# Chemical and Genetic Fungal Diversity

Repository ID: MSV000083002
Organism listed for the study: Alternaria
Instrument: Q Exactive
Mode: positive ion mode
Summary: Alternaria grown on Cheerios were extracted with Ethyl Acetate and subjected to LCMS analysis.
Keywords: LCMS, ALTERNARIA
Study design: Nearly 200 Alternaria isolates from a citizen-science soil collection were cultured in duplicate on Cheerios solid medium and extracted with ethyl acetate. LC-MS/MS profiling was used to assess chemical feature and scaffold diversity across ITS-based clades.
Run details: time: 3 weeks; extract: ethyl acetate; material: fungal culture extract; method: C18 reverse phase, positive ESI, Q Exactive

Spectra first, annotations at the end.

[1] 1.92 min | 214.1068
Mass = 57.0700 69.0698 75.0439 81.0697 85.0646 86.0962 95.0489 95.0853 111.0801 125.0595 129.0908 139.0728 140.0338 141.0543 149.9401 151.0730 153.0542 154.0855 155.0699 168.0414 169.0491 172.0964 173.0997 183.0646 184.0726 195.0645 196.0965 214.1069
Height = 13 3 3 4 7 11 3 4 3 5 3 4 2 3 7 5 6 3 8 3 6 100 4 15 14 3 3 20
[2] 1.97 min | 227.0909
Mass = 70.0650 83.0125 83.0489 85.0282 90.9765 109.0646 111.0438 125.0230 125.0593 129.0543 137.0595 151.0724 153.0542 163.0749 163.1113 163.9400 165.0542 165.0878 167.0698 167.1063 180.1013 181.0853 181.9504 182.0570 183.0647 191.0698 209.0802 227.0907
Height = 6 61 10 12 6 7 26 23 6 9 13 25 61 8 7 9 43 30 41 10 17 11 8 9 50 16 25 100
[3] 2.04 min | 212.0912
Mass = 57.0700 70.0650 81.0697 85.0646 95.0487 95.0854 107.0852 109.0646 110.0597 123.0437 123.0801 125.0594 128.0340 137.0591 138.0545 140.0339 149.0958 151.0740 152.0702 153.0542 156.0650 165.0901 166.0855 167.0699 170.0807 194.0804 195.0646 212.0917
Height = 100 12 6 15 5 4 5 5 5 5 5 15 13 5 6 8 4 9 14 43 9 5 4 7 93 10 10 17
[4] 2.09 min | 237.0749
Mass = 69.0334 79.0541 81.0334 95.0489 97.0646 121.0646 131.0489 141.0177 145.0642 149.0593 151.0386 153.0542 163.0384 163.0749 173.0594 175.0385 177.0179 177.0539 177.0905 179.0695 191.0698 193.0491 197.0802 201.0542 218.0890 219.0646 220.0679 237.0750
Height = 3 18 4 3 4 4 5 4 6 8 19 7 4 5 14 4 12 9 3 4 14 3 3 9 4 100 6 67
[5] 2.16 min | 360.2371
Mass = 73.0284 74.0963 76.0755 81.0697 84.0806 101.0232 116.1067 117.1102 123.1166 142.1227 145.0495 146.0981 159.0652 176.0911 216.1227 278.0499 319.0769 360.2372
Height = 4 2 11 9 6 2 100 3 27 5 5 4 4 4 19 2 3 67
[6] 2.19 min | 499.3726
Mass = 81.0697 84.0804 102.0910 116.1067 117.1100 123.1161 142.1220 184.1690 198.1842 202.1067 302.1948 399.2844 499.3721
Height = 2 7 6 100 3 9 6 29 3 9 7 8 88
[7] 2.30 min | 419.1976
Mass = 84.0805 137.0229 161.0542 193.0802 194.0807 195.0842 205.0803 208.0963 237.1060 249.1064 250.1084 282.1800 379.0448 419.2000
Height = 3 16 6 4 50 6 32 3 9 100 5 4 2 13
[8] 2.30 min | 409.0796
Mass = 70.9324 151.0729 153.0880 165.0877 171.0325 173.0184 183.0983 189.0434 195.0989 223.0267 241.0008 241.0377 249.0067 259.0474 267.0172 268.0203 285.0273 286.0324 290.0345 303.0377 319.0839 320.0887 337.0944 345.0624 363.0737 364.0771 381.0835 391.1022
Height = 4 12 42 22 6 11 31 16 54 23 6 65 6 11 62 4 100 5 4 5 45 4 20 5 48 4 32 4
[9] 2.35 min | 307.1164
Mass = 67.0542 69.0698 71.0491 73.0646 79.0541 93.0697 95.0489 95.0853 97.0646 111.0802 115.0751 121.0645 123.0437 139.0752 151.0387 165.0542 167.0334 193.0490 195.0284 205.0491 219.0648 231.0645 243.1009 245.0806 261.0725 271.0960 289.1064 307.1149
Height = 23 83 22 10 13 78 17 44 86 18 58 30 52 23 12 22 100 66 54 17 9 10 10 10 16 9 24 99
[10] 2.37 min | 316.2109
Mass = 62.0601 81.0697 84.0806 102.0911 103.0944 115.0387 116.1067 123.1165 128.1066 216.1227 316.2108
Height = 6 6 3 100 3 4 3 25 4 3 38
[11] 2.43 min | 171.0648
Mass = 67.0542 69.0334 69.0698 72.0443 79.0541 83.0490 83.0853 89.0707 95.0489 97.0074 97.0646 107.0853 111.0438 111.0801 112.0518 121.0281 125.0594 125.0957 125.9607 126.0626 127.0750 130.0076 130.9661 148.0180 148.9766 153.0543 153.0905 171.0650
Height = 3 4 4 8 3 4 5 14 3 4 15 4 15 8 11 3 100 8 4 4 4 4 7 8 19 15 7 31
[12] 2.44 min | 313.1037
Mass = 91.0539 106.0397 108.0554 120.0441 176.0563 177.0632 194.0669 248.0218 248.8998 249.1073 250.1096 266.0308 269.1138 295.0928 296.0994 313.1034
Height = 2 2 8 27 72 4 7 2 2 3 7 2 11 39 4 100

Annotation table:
1 (214.1068): Ion formula C10H16NO4+; adduct and structure open. Confidence 1.00.
2 (227.0909): Formula C11H14O5 ([M+H]+), rings plus double bonds: 5. No structure assigned.
3 (212.0912): Peaks explained: 170.0807 C8H12NO3+, 153.0542 C8H9O3+, 125.0594 C7H9O2+, 57.0700 C4H9+. Ion formula C10H14NO4+; adduct and structure open. Confidence 1.00.
4 (237.0749): Ion formula C12H13O5+; adduct and structure open. Confidence 1.00.
5 (360.2371): C18H34NO6+; most likely C18H33NO6 as [M+H]+. No structure assigned.
6 (499.3726): Fragments: 184.1690 C11H22NO+, 116.1067 C6H14NO+. C27H51N2O6+; most likely C27H50N2O6 as [M+H]+. No structure assigned. Confidence 0.94.
7 (419.1976): No confident match or formula.
8 (409.0796): Not annotated.
9 (307.1164): Not annotated.
10 (316.2109): C16H30NO5+; most likely C16H29NO5 as [M+H]+. No structure assigned. Confidence 0.91.
Ranked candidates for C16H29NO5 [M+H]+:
- COC(=O)CCC(=O)OCCN1C(C)(C)CC(O)CC1(C)C: 0.11
- CC1(C)CC(OC(=O)CCCC(=O)O)CC(C)(C)N1CCO (in silico): 0.03
- COC(=O)CCC(=O)OC1CC(C)(C)N(CCO)C(C)(C)C1 (in silico): 0.03
- something else: 0.83
11 (171.0648): C8H11O4+; most likely C8H10O4 as [M+H]+. No structure assigned.
Ranked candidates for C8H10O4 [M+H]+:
- Penicillic acid, C=C(C)C(=O)C(=CC(=O)O)OC: 0.15
- 5-hydroxy-4-methoxy-5-prop-1-en-2-ylfuran-2-one, C=C(C)C1(O)OC(=O)C=C1OC: 0.06
- something else: 0.79
12 (313.1037): [M+H]+ of Pteroic acid (C14H12N6O3); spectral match. Nc1nc(=O)c2nc(CNc3ccc(C(=O)O)cc3)cnc2[nH]1
